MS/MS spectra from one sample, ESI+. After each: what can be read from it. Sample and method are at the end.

{"title": 1, "prec_mz": 620.3860, "charge": "1+", "mass": [79.0546, 81.0701, 83.0858, 87.0442, 89.0599, 99.0805, 107.0707, 113.0962, 117.0548, 131.0704, 133.0861, 143.1069, 161.0813, 171.1015, 175.0974, 177.1124, 187.1331, 221.1385, 231.1595, 283.1765, 447.3461, 603.3585], "height": [3, 15, 3, 19, 100, 29, 3, 6, 80, 5, 69, 21, 5, 7, 3, 21, 15, 2, 5, 3, 3, 7], "label": ["", "C6H9+", "", "C4H7O2+", "C4H9O2+", "C6H11O+", "", "C7H13O+", "C5H9O3+", "C6H11O3+", "C6H13O3+", "C8H15O2+", "C7H13O4+", "C9H15O3+", "", "C8H17O4+", "C10H19O3+", "", "C12H23O4+", "", "", "C27H55O14+ (loss of NH3)"]}
Interpretation: C27H58NO14+; most likely C27H54O14 as [M+NH4]+. No structure assigned. Estimated probability 0.99. Retention 6.2 min.

{"title": 2, "prec_mz": 664.4125, "charge": "1+", "mass": [81.0702, 87.0442, 89.0599, 99.0806, 107.0704, 113.0962, 117.0548, 131.0703, 133.0861, 143.1067, 161.0811, 175.0970, 177.1123, 187.1331, 231.1599, 447.3488, 647.3843], "height": [7, 15, 64, 23, 2, 2, 100, 4, 51, 8, 11, 2, 14, 6, 2, 2, 6], "label": ["C6H9+", "C4H7O2+", "C4H9O2+", "C6H11O+", "", "", "C5H9O3+", "", "C6H13O3+", "C8H15O2+", "C7H13O4+", "", "C8H17O4+", "C10H19O3+", "", "", "C29H59O15+ (loss of NH3)"]}
Interpretation: C29H62NO15+; most likely C29H58O15 as [M+NH4]+. No structure assigned. Estimated probability 0.91. Retention 6.2 min.

{"title": 3, "prec_mz": 291.1437, "charge": "1+", "mass": [87.0443, 101.0599, 119.0705, 119.0850, 145.1016, 155.0705, 157.1014, 159.1168, 161.0965, 171.1172, 185.0960, 185.1324, 190.0682, 203.1068, 213.1277, 217.1221, 231.1006, 231.1370, 245.1172, 245.1533, 273.1143, 273.1456], "height": [79, 100, 63, 20, 20, 22, 29, 22, 18, 20, 28, 21, 22, 25, 18, 20, 35, 26, 21, 28, 22, 29], "label": ["C4H7O2+", "C5H9O2+", "C5H11O3+", "C9H11+", "C11H13+", "C8H11O3+", "C12H13+", "C12H15+", "C11H13O+", "", "", "", "", "", "", "", "", "", "", "", "", ""]}
Interpretation: C13H23O7+; most likely C13H22O7 as [M+H]+. No structure assigned. Estimated probability 0.93. Retention 6.2 min.

{"title": 4, "prec_mz": 590.3752, "charge": "1+", "mass": [83.0493, 87.0442, 89.0599, 99.0442, 99.0806, 101.0599, 107.0704, 115.0755, 117.0547, 117.0911, 127.0755, 131.0704, 133.0860, 159.1019, 175.0969, 177.1124, 221.1387, 447.3474, 541.3224, 573.3494], "height": [3, 30, 100, 6, 5, 4, 2, 78, 4, 3, 22, 11, 63, 3, 5, 18, 2, 2, 10, 3], "label": ["", "C4H7O2+", "C4H9O2+", "C5H7O2+", "C6H11O+", "", "", "C6H11O2+", "C5H9O3+", "", "C7H11O2+", "C6H11O3+", "C6H13O3+", "", "C8H15O4+", "C8H17O4+", "", "", "C25H49O12+ (loss of CH7NO)", ""]}
Interpretation: C26H56NO13+; most likely C26H52O13 as [M+NH4]+. No structure assigned. Estimated probability 0.98. Retention 6.2 min.
Ranked candidates for C26H52O13 [M+NH4]+: 0.25 C=COCCOCCOCCOCCOCCOCCOCCOCCOCCOCCOCCOCCO; 0.04 C=CCOCC(O)COCCOCCOCCOCCOCCOCCOCCOCCOCCOCCO; 0.71 not listed

{"title": 5, "prec_mz": 516.3017, "charge": "1+", "mass": [101.0599, 117.0548, 161.0811, 516.3051], "height": [54, 100, 11, 3], "label": ["C5H9O2+", "C5H9O3+", "C7H13O4+", "precursor"]}
Interpretation: C22H46NO12+; most likely C22H42O12 as [M+NH4]+. No structure assigned. Class: Carboxylic acids and derivatives. Estimated probability 0.98. Retention 6.3 min.
Ranked candidates for C22H42O12 [M+NH4]+: 0.06 CCOC(=O)CCOCCOCCOCCOCCOCCOCCOCCOCC(=O)OC; 0.05 COC(=O)COCCOCCOCCOCCOCCOCCOCCOCCOCC(C)=O (in silico); 0.03 COC(=O)CCCOCCOCCOCCOCCOCCOCCOCCOCC(=O)OC (in silico); 0.86 not listed

{"title": 6, "prec_mz": 442.2071, "charge": "1+", "mass": [117.0548, 241.1231, 255.1390, 269.1174, 283.1331, 287.1278, 301.1432, 315.1220, 329.1386, 333.1330, 343.1544, 347.1494, 357.1331, 361.1271, 361.1653, 365.1596, 375.1447, 379.1783, 389.1580, 393.1557, 407.1723, 425.1832], "height": [46, 30, 30, 42, 31, 48, 41, 41, 61, 33, 36, 67, 43, 31, 56, 41, 53, 38, 68, 62, 100, 59], "label": ["C5H9O3+", "C16H17O2+", "", "", "C18H19O3+", "", "C18H21O4+", "C18H19O5+", "C19H21O5+", "C18H21O6+", "C20H23O5+ (loss of CH9NO4)", "C19H23O6+ (loss of C2H9NO3)", "C20H21O6+ (loss of CH11NO3)", "", "C20H25O6+ (loss of CH7NO3)", "C19H25O7+ (loss of C2H7NO2)", "C20H23O7+ (loss of CH9NO2)", "", "", "C20H25O8+ (loss of CH7NO)", "C21H27O8+ (loss of H2O + NH3)", ""]}
Interpretation: C21H32NO9+; most likely C21H28O9 as [M+NH4]+. No structure assigned. Estimated probability 0.98. Retention 6.3 min.

{"title": 7, "prec_mz": 379.1754, "charge": "1+", "mass": [157.1014, 173.0960, 199.1122, 213.1273, 227.1075, 227.1438, 241.1227, 255.1382, 259.1322, 273.1476, 283.1326, 287.1293, 287.1638, 297.1490, 301.1443, 315.1590, 329.1390, 333.1697, 343.1540, 347.1533, 361.1654, 379.1766], "height": [30, 29, 34, 30, 38, 31, 45, 45, 30, 36, 41, 29, 31, 29, 54, 52, 32, 37, 47, 32, 61, 100], "label": ["C12H13+", "C12H13O+", "C14H15O+", "C15H17O+", "C15H15O2+", "C16H19O+", "C16H17O2+", "C17H19O2+", "C16H19O3+", "", "C18H19O3+ (loss of C2H8O4)", "C17H19O4+ (loss of C3H8O3)", "C18H23O3+ (loss of C2H4O4)", "C19H21O3+ (loss of CH6O4)", "C18H21O4+ (loss of C2H6O3)", "C19H23O4+ (loss of CH2O2 + H2O)", "C19H21O5+ (loss of CH6O2)", "C19H25O5+ (loss of CH2O2)", "C20H23O5+ (loss of 2 H2O)", "", "C20H25O6+ (loss of H2O)", "precursor"]}
Interpretation: Ion formula C20H27O7+; adduct and structure open. Estimated probability 1.00. Retention 6.3 min.

{"title": 8, "prec_mz": 372.2386, "charge": "1+", "mass": [85.0287, 91.0544, 133.1014, 151.1120, 161.0964, 179.1070, 215.1279, 277.1069, 277.1432, 281.1378, 291.1585, 295.1171, 295.1536, 305.1377, 309.1324, 319.1537, 323.1118, 323.1487, 337.1269, 337.1643, 355.1375, 372.2385], "height": [95, 13, 83, 40, 28, 28, 42, 13, 12, 13, 12, 16, 15, 14, 12, 13, 14, 11, 16, 22, 13, 100], "label": ["C4H5O2+", "C7H7+", "C10H13+", "C10H15O+", "C11H13O+", "C11H15O2+", "C11H19O4+", "", "C16H21O4+ (loss of C3H13NO2)", "", "C17H23O4+ (loss of C2H11NO2)", "", "C16H23O5+ (loss of C3H11NO)", "", "", "", "", "", "", "", "", "precursor"]}
Interpretation: [M+H]+ of CAR 12:2;O2, C19H33NO6 (rule-based lipid annotation). Retention 6.3 min.

{"title": 9, "prec_mz": 430.2077, "charge": "1+", "mass": [117.0548, 215.1072, 257.1182, 271.1327, 275.1281, 285.1122, 289.1436, 299.1274, 303.1227, 317.1385, 321.1330, 331.1538, 335.1492, 345.1337, 349.1648, 353.1597, 363.1436, 367.1770, 377.1599, 381.1566, 395.1717, 413.1858], "height": [100, 31, 36, 29, 41, 32, 38, 31, 41, 59, 35, 34, 64, 48, 34, 37, 69, 42, 50, 59, 75, 33], "label": ["C5H9O3+", "C14H15O2+", "", "C17H19O3+", "", "C17H17O4+", "C17H21O4+", "C18H19O4+", "C17H19O5+", "C18H21O5+", "C17H21O6+", "C19H23O5+ (loss of CH9NO4)", "C18H23O6+ (loss of C2H9NO3)", "C19H21O6+ (loss of CH11NO3)", "C19H25O6+ (loss of CH7NO3)", "C18H25O7+ (loss of C2H7NO2)", "C19H23O7+ (loss of CH9NO2)", "C19H27O7+ (loss of CH5NO2)", "C20H25O7+ (loss of 2 H2O + NH3)", "C19H25O8+ (loss of CH7NO)", "C20H27O8+ (loss of H2O + NH3)", ""]}
Interpretation: C20H32NO9+; most likely C20H28O9 as [M+NH4]+. No structure assigned. Estimated probability 0.96. Retention 6.4 min.

{"title": 10, "prec_mz": 310.1860, "charge": "1+", "mass": [115.0754, 117.0546, 161.0809, 261.1328], "height": [79, 100, 25, 3], "label": ["C6H11O2+", "C5H9O3+", "C7H13O4+", ""]}
Interpretation: Tentative composition C13H28NO7+. Estimated probability 0.81. Retention 6.4 min.

{"title": 11, "prec_mz": 398.2389, "charge": "1+", "mass": [115.0755, 117.0548, 127.0756, 141.0912, 161.0813, 275.1284, 289.1437, 303.1226, 303.1596, 317.1390, 317.1754, 321.1341, 331.1180, 331.1548, 335.1494, 345.1335, 345.1710, 349.1284, 363.1439, 363.1817, 381.1546, 381.1934], "height": [48, 100, 9, 30, 12, 6, 6, 8, 6, 8, 6, 6, 6, 6, 8, 5, 9, 8, 14, 12, 13, 6], "label": ["C6H11O2+", "C5H9O3+", "C7H11O2+", "C8H13O2+", "C7H13O4+", "", "", "", "", "", "", "", "", "", "", "", "", "", "", "", "", ""]}
Interpretation: C17H36NO9+; most likely C17H32O9 as [M+NH4]+. No structure assigned. Class: Carboxylic acids and derivatives. Estimated probability 0.96. Retention 6.4 min.

{"title": 12, "prec_mz": 428.1917, "charge": "1+", "mass": [89.0599, 117.0548, 117.0912, 129.0911, 133.0861, 141.0911, 273.1123, 287.1280, 315.1224, 315.1593, 333.1332, 347.1497, 351.1448, 361.1277, 361.1661, 365.1596, 375.1427, 375.1815, 379.1363, 393.1538, 393.1930, 411.1617], "height": [100, 28, 39, 59, 56, 44, 28, 33, 36, 30, 50, 38, 31, 37, 28, 39, 27, 34, 43, 63, 39, 39], "label": ["C4H9O2+", "C5H9O3+", "C6H13O2+", "C7H13O2+", "C6H13O3+", "C8H13O2+", "", "C17H19O4+", "C18H19O5+", "C19H23O4+", "C18H21O6+ (loss of C2H9NO3)", "C19H23O6+ (loss of CH7NO3)", "C18H23O7+ (loss of C2H7NO2)", "C19H21O7+ (loss of CH9NO2)", "", "C19H25O7+ (loss of CH5NO2)", "", "", "", "C20H25O8+ (loss of H2O + NH3)", "", ""]}
Interpretation: C20H30NO9+; most likely C20H26O9 as [M+NH4]+. No structure assigned. Estimated probability 0.97. Retention 6.4 min.

{"title": 13, "prec_mz": 440.1900, "charge": "1+", "mass": [114.1280, 117.0548, 285.1128, 299.1273, 313.1434, 327.1272, 327.1596, 345.1335, 345.1705, 359.1489, 359.1863, 373.1234, 373.1686, 377.1569, 387.1375, 387.1846, 391.1331, 391.1846, 405.1537, 405.1927, 423.1565, 423.2055], "height": [33, 62, 37, 40, 37, 40, 40, 61, 44, 53, 50, 40, 39, 51, 31, 45, 51, 35, 100, 77, 66, 38], "label": ["", "C5H9O3+", "", "C18H19O4+", "C19H21O4+", "", "C20H23O4+", "C19H21O6+ (loss of C2H9NO3)", "C20H25O5+ (loss of CH5NO4)", "C20H23O6+ (loss of CH7NO3)", "", "", "", "", "", "", "", "", "C21H25O8+ (loss of H2O + NH3)", "", "", ""]}
Interpretation: Ion formula C21H30NO9+; adduct and structure open. Estimated probability 0.99. Retention 6.5 min.

{"title": 14, "prec_mz": 604.3547, "charge": "1+", "mass": [87.0444, 89.0599, 99.0441, 101.0599, 117.0548, 117.0913, 133.0861, 161.0811, 604.3621], "height": [3, 7, 3, 59, 100, 2, 5, 10, 4], "label": ["", "C4H9O2+", "", "C5H9O2+", "C5H9O3+", "", "C6H13O3+", "C7H13O4+", ""]}
Interpretation: C26H54NO14+; most likely C26H50O14 as [M+NH4]+. No structure assigned. Estimated probability 0.95. Retention 6.5 min.
Ranked candidates for C26H50O14 [M+NH4]+: 0.12 COC(=O)CCOCCOCCOCCOCCOCCOCCOCCOCCOCCOCCC(=O)OC; 0.09 CCOC(=O)CCOCCOCCOCCOCCOCCOCCOCCOCCOCCOCC(=O)OC; 0.03 COC(=O)COCCOCCOCCOCCOCCOCCOCCOCCOCCOCCOCC1CO1 (in silico); 0.76 not listed

{"title": 15, "prec_mz": 678.4276, "charge": "1+", "mass": [81.0702, 87.0443, 89.0599, 99.0441, 99.0805, 113.0964, 115.0754, 117.0547, 127.0754, 131.0340, 131.0704, 133.0860, 143.1069, 175.0967, 177.1126, 187.1331, 205.1075, 231.1590, 283.1752, 447.3458, 661.3973], "height": [9, 90, 100, 32, 30, 2, 16, 9, 4, 7, 49, 77, 13, 15, 15, 10, 2, 5, 2, 5, 5], "label": ["C6H9+", "C4H7O2+", "C4H9O2+", "C5H7O2+", "C6H11O+", "", "C6H11O2+", "C5H9O3+", "C7H11O2+", "C5H7O4+", "C6H11O3+", "C6H13O3+", "C8H15O2+", "C8H15O4+", "C8H17O4+", "C10H19O3+", "", "C12H23O4+", "", "", ""]}
Interpretation: C30H64NO15+; most likely C30H60O15 as [M+NH4]+. No structure assigned. Estimated probability 0.98. Retention 6.5 min.

{"title": 16, "prec_mz": 365.1595, "charge": "1+", "mass": [107.0857, 145.1015, 157.1014, 171.1171, 199.1118, 213.1279, 217.1226, 227.1069, 231.1383, 241.1229, 245.1170, 259.1329, 269.1174, 273.1491, 287.1282, 291.1229, 301.1437, 319.1541, 333.1356, 347.1500, 347.1862, 365.1592], "height": [18, 19, 20, 22, 23, 24, 20, 20, 18, 27, 20, 30, 21, 19, 33, 18, 30, 25, 23, 34, 19, 100], "label": ["C8H11+", "C11H13+", "C12H13+", "C13H15+", "C14H15O+", "C15H17O+", "C14H17O2+", "C15H15O2+", "C15H19O2+", "C16H17O2+", "C15H17O3+", "C16H19O3+", "C17H17O3+ (loss of C2H8O4)", "C17H21O3+ (loss of C2H4O4)", "C17H19O4+ (loss of C2H6O3)", "C16H19O5+ (loss of C3H6O2)", "C18H21O4+ (loss of CH2O2 + H2O)", "C18H23O5+ (loss of CH2O2)", "", "C19H23O6+ (loss of H2O)", "", "precursor"]}
Interpretation: Ion formula C19H25O7+; adduct and structure open. Estimated probability 1.00. Retention 6.5 min.

{"title": 17, "prec_mz": 395.1700, "charge": "1+", "mass": [171.1174, 173.0964, 187.1121, 201.0913, 211.1129, 215.1072, 229.1227, 243.1382, 253.1232, 257.1177, 271.1329, 285.1485, 299.1281, 299.1642, 303.1232, 317.1389, 331.1543, 345.1344, 349.1647, 363.1443, 377.1591, 395.1693], "height": [33, 31, 31, 32, 31, 39, 32, 37, 33, 40, 47, 33, 48, 30, 30, 62, 45, 36, 34, 35, 52, 100], "label": ["C13H15+", "C12H13O+", "C13H15O+", "C13H13O2+", "C15H15O+", "C14H15O2+", "C15H17O2+", "C16H19O2+", "C17H17O2+", "C16H17O3+", "C17H19O3+", "C18H21O3+", "C18H19O4+ (loss of C2H8O4)", "C19H23O3+ (loss of CH4O5)", "C17H19O5+ (loss of C3H8O3)", "C18H21O5+ (loss of C2H6O3)", "C19H23O5+ (loss of CH2O2 + H2O)", "C19H21O6+ (loss of CH6O2)", "C19H25O6+ (loss of CH2O2)", "C19H23O7+ (loss of CH4O)", "C20H25O7+ (loss of H2O)", "precursor"]}
Interpretation: Ion formula C20H27O8+; adduct and structure open. Estimated probability 1.00. Retention 6.5 min.

{"title": 18, "prec_mz": 296.1890, "charge": "1+", "mass": [83.0857, 122.0272, 140.0377, 152.0378, 233.1539, 236.1296, 261.1114, 261.1494, 264.1243, 278.1785, 279.1231, 279.1588, 296.1888], "height": [3, 4, 15, 39, 2, 2, 2, 4, 4, 100, 3, 5, 64], "label": ["", "", "C3H10NO3S+", "C4H10NO3S+", "", "", "", "", "", "C13H28NO3S+ (loss of H2O)", "", "", "precursor"]}
Interpretation: C13H30NO4S+; most likely C13H29NO4S as [M+H]+. No structure assigned. Estimated probability 0.99. Retention 6.5 min.
Ranked candidates for C13H29NO4S [M+H]+: 0.17 CCCCCCCCC(O)CN(C)CCS(=O)(=O)O (in silico); 0.83 not listed

{"title": 19, "prec_mz": 400.1970, "charge": "1+", "mass": [117.0548, 227.1080, 241.1227, 245.1170, 259.1334, 263.1283, 273.1124, 277.1436, 287.1280, 291.1230, 301.1435, 305.1384, 315.1227, 319.1544, 323.1491, 333.1334, 337.1649, 347.1493, 347.1859, 351.1443, 365.1597, 383.1713], "height": [64, 26, 22, 32, 44, 25, 28, 26, 46, 25, 23, 60, 24, 51, 36, 62, 41, 40, 22, 65, 100, 47], "label": ["C5H9O3+", "", "C16H17O2+", "", "C16H19O3+", "C15H19O4+", "C16H17O4+", "C16H21O4+", "C17H19O4+", "C16H19O5+", "C18H21O4+ (loss of CH9NO4)", "C17H21O5+ (loss of C2H9NO3)", "C18H19O5+ (loss of CH11NO3)", "C18H23O5+ (loss of CH7NO3)", "C17H23O6+ (loss of C2H7NO2)", "C18H21O6+ (loss of CH9NO2)", "C18H25O6+ (loss of CH5NO2)", "C19H23O6+ (loss of 2 H2O + NH3)", "", "C18H23O7+ (loss of CH7NO)", "C19H25O7+ (loss of H2O + NH3)", "C19H27O8+ (loss of NH3)"]}
Interpretation: C19H30NO8+; most likely C19H26O8 as [M+NH4]+. No structure assigned. Estimated probability 0.97. Retention 6.5 min.

{"title": 20, "prec_mz": 484.2175, "charge": "1+", "mass": [135.0804, 283.1331, 297.1489, 311.1275, 313.1447, 325.1437, 329.1386, 343.1542, 357.1334, 371.1489, 375.1425, 385.1674, 389.1596, 399.1411, 403.1784, 417.1539, 421.1923, 431.1646, 435.1639, 447.3462, 449.1796, 467.1974], "height": [28, 34, 26, 33, 29, 33, 46, 37, 39, 44, 27, 29, 63, 31, 39, 53, 33, 61, 41, 30, 100, 31], "label": ["C9H11O+", "", "", "", "", "C20H21O4+", "", "C20H23O5+", "C20H21O6+", "C21H23O6+", "", "", "C21H25O7+ (loss of C2H9NO3)", "", "", "C22H25O8+ (loss of CH9NO2)", "", "", "C22H27O9+ (loss of CH7NO)", "", "C23H29O9+ (loss of H2O + NH3)", ""]}
Interpretation: Ion formula C23H34NO10+; adduct and structure open. Estimated probability 1.00. Retention 6.5 min.

{"title": 21, "prec_mz": 398.2179, "charge": "1+", "mass": [101.0598, 117.0547, 215.1070, 257.1176, 261.1122, 285.1121, 285.1482, 299.1640, 303.1224, 303.1589, 317.1383, 317.1750, 321.1328, 331.1170, 331.1540, 335.1484, 345.1700, 349.1279, 363.1427, 363.1809, 381.1536, 381.1924], "height": [36, 38, 21, 21, 24, 22, 24, 22, 33, 23, 28, 58, 25, 21, 20, 36, 75, 36, 47, 100, 40, 27], "label": ["C5H9O2+", "C5H9O3+", "C14H15O2+", "", "", "C17H17O4+", "C18H21O3+", "C19H23O3+ (loss of CH9NO4)", "C17H19O5+ (loss of C3H13NO2)", "C18H23O4+ (loss of C2H9NO3)", "C18H21O5+ (loss of C2H11NO2)", "C19H25O4+ (loss of CH7NO3)", "C17H21O6+ (loss of C3H11NO)", "", "C19H23O5+ (loss of CH9NO2)", "C18H23O6+ (loss of C2H9NO)", "C20H25O5+ (loss of 2 H2O + NH3)", "", "", "C20H27O6+ (loss of H2O + NH3)", "", "C20H29O7+ (loss of NH3)"]}
Interpretation: C20H32NO7+; most likely C20H28O7 as [M+NH4]+. No structure assigned. Estimated probability 0.97. Retention 6.5 min.

{"title": 22, "prec_mz": 244.1910, "charge": "1+", "mass": [79.0546, 81.0701, 93.0700, 98.0602, 99.0807, 107.0857, 113.0962, 114.0914, 142.0865, 149.0964, 149.1328, 166.1593, 167.1067, 167.1433, 177.0914, 181.1218, 184.1699, 203.0705, 208.1698, 209.1176, 226.1807, 227.1285], "height": [13, 15, 31, 11, 18, 21, 22, 11, 15, 20, 50, 64, 10, 57, 27, 13, 78, 17, 24, 21, 100, 13], "label": ["C6H7+", "C6H9+", "C7H9+", "C5H8NO+", "C6H11O+", "C8H11+", "C7H13O+", "C6H12NO+", "C7H12NO2+", "C10H13O+ (loss of C3H13NO2)", "C11H17+ (loss of C2H9NO3)", "C11H20N+ (loss of C2H6O3)", "C10H15O2+ (loss of C3H11NO)", "C11H19O+ (loss of C2H7NO2)", "", "C11H17O2+ (loss of C2H9NO)", "C11H22NO+ (loss of C2H4O2)", "", "C13H22NO+ (loss of 2 H2O)", "", "C13H24NO2+ (loss of H2O)", ""]}
Interpretation: C13H26NO3+; most likely C13H25NO3 as [M+H]+. No structure assigned. Estimated probability 0.83. Retention 6.6 min.

{"title": 23, "prec_mz": 722.4539, "charge": "1+", "mass": [81.0701, 87.0443, 89.0599, 99.0442, 99.0805, 103.0753, 115.0753, 117.0548, 131.0339, 131.0704, 133.0861, 143.1069, 175.0968, 177.1127, 187.1327, 195.1233, 447.3467, 705.4143], "height": [9, 85, 100, 29, 25, 3, 6, 8, 6, 45, 65, 12, 11, 20, 11, 2, 5, 2], "label": ["C6H9+", "C4H7O2+", "C4H9O2+", "C5H7O2+", "C6H11O+", "", "C6H11O2+", "C5H9O3+", "C5H7O4+", "C6H11O3+", "C6H13O3+", "C8H15O2+", "C8H15O4+", "C8H17O4+", "C10H19O3+", "", "", ""]}
Interpretation: C32H68NO16+; most likely C32H64O16 as [M+NH4]+. No structure assigned. Estimated probability 0.98. Retention 6.6 min.

{"title": 24, "prec_mz": 310.2223, "charge": "1+", "mass": [83.0858, 89.0599, 107.0855, 109.0649, 111.0806, 115.0756, 117.0548, 120.0808, 127.0757, 133.0860, 143.1069, 151.0968, 155.1071, 207.1014, 233.1175, 250.1086, 275.1281, 278.1044, 278.1393, 292.1571, 293.1382, 310.2253], "height": [37, 15, 5, 7, 40, 9, 6, 6, 8, 18, 100, 7, 5, 5, 7, 6, 8, 6, 11, 7, 14, 6], "label": ["C6H11+", "C4H9O2+", "C8H11+", "C7H9O+", "C7H11O+", "C6H11O2+", "C5H9O3+", "", "C7H11O2+", "C6H13O3+", "C8H15O2+", "C6H15O4+", "C9H15O2+", "", "", "", "", "", "", "", "", "precursor"]}
Interpretation: C14H32NO6+; most likely C14H28O6 as [M+NH4]+. No structure assigned. Estimated probability 0.94. Retention 6.6 min.

{"title": 25, "prec_mz": 472.2181, "charge": "1+", "mass": [89.0599, 109.0651, 117.0547, 129.0911, 133.0861, 189.0914, 299.1277, 313.1424, 317.1379, 327.1226, 345.1334, 359.1492, 363.1445, 373.1654, 377.1617, 387.1409, 391.1805, 405.1529, 419.1662, 423.1686, 437.1825, 455.1981], "height": [100, 48, 90, 44, 58, 44, 51, 43, 47, 59, 64, 83, 51, 44, 88, 49, 58, 87, 71, 70, 92, 43], "label": ["C4H9O2+", "C7H9O+", "C5H9O3+", "C7H13O2+", "C6H13O3+", "C12H13O2+", "", "", "", "C19H19O5+", "C19H21O6+", "C20H23O6+", "C19H23O7+", "C21H25O6+ (loss of CH9NO4)", "", "", "", "", "", "", "C22H29O9+ (loss of H2O + NH3)", ""]}
Interpretation: C22H34NO10+; most likely C22H30O10 as [M+NH4]+. No structure assigned. Estimated probability 0.94. Retention 6.6 min.

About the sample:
Source given for the study: environmental samples
Instrument: Q Exactive
Study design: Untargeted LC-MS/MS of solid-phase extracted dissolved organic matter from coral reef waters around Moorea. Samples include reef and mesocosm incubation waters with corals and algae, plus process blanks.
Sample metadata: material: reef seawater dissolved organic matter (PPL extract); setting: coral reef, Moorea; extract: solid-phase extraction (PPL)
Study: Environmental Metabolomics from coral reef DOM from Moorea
